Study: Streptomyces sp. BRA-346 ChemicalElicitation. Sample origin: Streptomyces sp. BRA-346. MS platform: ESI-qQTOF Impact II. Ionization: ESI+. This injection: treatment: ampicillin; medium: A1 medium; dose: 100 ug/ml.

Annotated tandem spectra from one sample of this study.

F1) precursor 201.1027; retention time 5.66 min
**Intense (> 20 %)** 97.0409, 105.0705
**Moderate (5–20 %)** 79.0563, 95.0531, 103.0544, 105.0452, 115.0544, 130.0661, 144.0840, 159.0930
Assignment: Likely formula C12H12N2O ([M+H]+, ion C12H13N2O+).
Peaks:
- 97.0409 C4H5N2O+
- 103.0544 C8H7+
- 105.0452 C6H5N2+
- 105.0705 C8H9+
- 115.0544 C9H7+
- 130.0661 C9H8N+
- 159.0930 C10H11N2+

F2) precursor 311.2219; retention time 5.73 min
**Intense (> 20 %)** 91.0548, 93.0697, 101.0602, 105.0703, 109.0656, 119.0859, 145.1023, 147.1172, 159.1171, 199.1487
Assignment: The ion is C18H31O4+.
Peaks:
- 91.0548 C7H7+
- 93.0697 C7H9+
- 101.0602 C5H9O2+
- 105.0703 C8H9+
- 109.0656 C7H9O+
- 119.0859 C9H11+
- 145.1023 C11H13+
- 147.1172 C11H15+
- 159.1171 C12H15+
- 199.1487 C15H19+

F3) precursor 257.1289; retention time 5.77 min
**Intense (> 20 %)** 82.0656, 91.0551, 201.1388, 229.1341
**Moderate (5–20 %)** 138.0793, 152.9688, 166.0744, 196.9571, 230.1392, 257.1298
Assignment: The ion is C15H17N2O2+. Class: Carboxylic acids and derivatives.
Peaks:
- 82.0656 C5H8N+
- 91.0551 C7H7+
- 138.0793 C7H10N2O+•
- 166.0744 C8H10N2O2+•
- 201.1388 C13H17N2+
- 229.1341 C14H17N2O+
- 257.1298 precursor

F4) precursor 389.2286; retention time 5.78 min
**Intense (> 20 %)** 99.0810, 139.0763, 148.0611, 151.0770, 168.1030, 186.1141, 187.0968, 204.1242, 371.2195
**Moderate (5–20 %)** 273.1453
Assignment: Likely formula C18H32N2O7 ([M+H]+, ion C18H33N2O7+).
Peaks:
- 99.0810 C6H11O+
- 139.0763 C8H11O2+
- 148.0611 C5H10NO4+
- 151.0770 C9H11O2+
- 168.1030 C9H14NO2+
- 186.1141 C9H16NO3+
- 187.0968 C9H15O4+
- 204.1242 C9H18NO4+
- 273.1453 C12H21N2O5+
- 371.2195 C18H31N2O6+

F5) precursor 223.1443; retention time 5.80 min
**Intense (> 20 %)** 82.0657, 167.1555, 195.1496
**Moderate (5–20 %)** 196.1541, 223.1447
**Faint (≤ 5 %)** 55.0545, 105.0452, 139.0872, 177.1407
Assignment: The ion is C12H19N2O2+. Class: Carboxylic acids and derivatives.
Peaks:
- 82.0657 C5H8N+
- 139.0872 C7H11N2O+
- 167.1555 C10H19N2+
- 195.1496 C11H19N2O+
- 223.1447 precursor

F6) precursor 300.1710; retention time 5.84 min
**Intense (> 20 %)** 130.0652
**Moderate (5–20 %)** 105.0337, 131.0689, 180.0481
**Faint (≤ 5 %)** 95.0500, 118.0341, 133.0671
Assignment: Likely formula C17H21N3O2 ([M+H]+, ion C17H22N3O2+).
Peaks:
- 105.0337 C7H5O+
- 130.0652 C9H8N+

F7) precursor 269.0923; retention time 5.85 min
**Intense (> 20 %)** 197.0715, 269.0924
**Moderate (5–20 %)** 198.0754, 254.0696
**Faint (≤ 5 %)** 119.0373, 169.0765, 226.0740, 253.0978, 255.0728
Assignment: Likely formula C15H12N2O3 ([M+H]+, ion C15H13N2O3+).
Possible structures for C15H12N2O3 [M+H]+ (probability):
- 2-(4-hydroxy-3-methoxyphenyl)-3H-quinazolin-4-one, COc1cc(-c2nc3ccccc3c(=O)[nH]2)ccc1O, p=12%
- other, p=88%
Peaks:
- 197.0715 C12H9N2O+
- 254.0696 C14H10N2O3+•
- 269.0924 precursor

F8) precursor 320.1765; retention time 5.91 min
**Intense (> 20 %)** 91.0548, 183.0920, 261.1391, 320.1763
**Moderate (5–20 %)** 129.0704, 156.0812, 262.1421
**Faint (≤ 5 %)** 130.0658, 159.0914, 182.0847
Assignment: Likely formula C20H21N3O ([M+H]+, ion C20H22N3O+).
Possible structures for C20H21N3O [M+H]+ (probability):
- CC(=O)NC(Cc1ccccc1)c1ncc(Cc2ccccc2)[nH]1 (in silico), p=17%
- other, p=83%
Peaks:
- 91.0548 C7H7+
- 129.0704 C10H9+
- 156.0812 C11H10N+
- 183.0920 C12H11N2+
- 261.1391 C18H17N2+
- 320.1763 precursor

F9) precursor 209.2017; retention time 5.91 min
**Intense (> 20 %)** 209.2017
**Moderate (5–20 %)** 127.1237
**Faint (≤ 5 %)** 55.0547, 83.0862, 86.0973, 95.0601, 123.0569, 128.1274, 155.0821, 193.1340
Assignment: Likely formula C13H24N2 ([M+H]+, ion C13H25N2+).
Peaks:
- 55.0547 C4H7+
- 83.0862 C6H11+
- 86.0973 C5H12N+
- 127.1237 C7H15N2+
- 209.2017 precursor

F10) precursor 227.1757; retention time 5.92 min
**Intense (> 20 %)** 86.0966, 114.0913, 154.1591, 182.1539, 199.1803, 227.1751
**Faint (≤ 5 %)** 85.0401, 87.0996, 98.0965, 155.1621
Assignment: The ion is C12H23N2O2+. Class: Carboxylic acids and derivatives.
Peaks:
- 86.0966 C5H12N+
- 98.0965 C6H12N+
- 114.0913 C6H12NO+
- 154.1591 C10H20N+
- 182.1539 C11H20NO+
- 199.1803 C11H23N2O+
- 227.1751 precursor

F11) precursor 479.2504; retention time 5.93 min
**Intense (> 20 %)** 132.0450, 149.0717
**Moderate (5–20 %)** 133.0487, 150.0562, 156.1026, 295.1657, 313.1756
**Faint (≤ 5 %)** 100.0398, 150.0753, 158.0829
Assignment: Not annotated.

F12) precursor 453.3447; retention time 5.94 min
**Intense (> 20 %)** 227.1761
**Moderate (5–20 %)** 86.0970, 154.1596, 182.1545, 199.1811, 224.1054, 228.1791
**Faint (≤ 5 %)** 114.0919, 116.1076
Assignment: The ion is C24H45N4O4+. Class: Carboxylic acids and derivatives.
Peaks:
- 86.0970 C5H12N+
- 114.0919 C6H12NO+
- 154.1596 C10H20N+
- 182.1545 C11H20NO+
- 199.1811 C11H23N2O+
- 227.1761 C12H23N2O2+

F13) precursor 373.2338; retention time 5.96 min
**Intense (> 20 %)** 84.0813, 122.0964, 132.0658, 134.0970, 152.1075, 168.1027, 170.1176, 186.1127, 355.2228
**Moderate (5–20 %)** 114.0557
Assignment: Likely formula C18H32N2O6 ([M+H]+, ion C18H33N2O6+). Class: Carboxylic acids and derivatives.
Peaks:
- 84.0813 C5H10N+
- 114.0557 C5H8NO2+
- 122.0964 C8H12N+
- 132.0658 C5H10NO3+
- 134.0970 C9H12N+
- 152.1075 C9H14NO+
- 168.1027 C9H14NO2+
- 170.1176 C9H16NO2+
- 186.1127 C9H16NO3+
- 355.2228 C18H31N2O5+

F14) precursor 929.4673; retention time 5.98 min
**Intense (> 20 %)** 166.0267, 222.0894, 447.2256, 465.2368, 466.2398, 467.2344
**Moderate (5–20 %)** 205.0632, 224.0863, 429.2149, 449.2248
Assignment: Unassigned.

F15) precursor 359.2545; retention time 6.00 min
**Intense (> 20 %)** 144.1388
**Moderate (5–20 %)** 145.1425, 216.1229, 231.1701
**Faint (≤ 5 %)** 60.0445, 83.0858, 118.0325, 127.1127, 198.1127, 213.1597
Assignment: Best formula C18H34N2O5 as [M+H]+; not identified further.
Peaks:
- 83.0858 C6H11+
- 144.1388 C8H18NO+
- 198.1127 C10H16NO3+
- 213.1597 C11H21N2O2+
- 216.1229 C10H18NO4+
- 231.1701 C11H23N2O3+

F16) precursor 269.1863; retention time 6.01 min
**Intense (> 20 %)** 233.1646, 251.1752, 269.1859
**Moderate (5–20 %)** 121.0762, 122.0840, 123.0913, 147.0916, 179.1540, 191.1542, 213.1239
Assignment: Likely formula C14H24N2O3 ([M+H]+, ion C14H25N2O3+). Class: Diazines.
Peaks:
- 121.0762 C7H9N2+
- 122.0840 C7H10N2+•
- 123.0913 C7H11N2+
- 147.0916 C9H11N2+
- 191.1542 C12H19N2+
- 213.1239 C10H17N2O3+
- 233.1646 C14H21N2O+
- 251.1752 C14H23N2O2+
- 269.1859 precursor

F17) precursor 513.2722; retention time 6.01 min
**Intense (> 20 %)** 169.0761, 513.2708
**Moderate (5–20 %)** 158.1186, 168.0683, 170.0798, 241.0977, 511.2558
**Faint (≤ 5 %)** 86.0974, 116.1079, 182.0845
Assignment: Not annotated.

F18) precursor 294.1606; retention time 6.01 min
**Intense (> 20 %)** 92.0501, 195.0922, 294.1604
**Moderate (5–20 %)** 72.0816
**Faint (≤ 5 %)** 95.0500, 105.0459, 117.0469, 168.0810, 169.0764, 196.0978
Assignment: The ion is C18H20N3O+.
Peaks:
- 72.0816 C4H10N+
- 92.0501 C6H6N+
- 95.0500 C6H7O+
- 105.0459 C6H5N2+
- 168.0810 C12H10N+
- 169.0764 C11H9N2+
- 195.0922 C13H11N2+
- 294.1604 precursor

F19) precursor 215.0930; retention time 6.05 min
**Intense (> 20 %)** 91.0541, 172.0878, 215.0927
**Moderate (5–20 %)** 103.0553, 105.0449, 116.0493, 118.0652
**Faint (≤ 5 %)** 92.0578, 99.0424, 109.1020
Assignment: Ion formula probably C11H11N4O+.
Peaks:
- 91.0541 C7H7+
- 103.0553 C8H7+
- 105.0449 C6H5N2+
- 116.0493 C8H6N+
- 118.0652 C8H8N+
- 172.0878 C10H10N3+
- 215.0927 precursor

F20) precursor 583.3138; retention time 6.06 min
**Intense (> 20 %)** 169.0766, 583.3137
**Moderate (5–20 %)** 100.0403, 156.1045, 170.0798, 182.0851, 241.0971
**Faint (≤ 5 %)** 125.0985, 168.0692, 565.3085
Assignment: Not annotated.
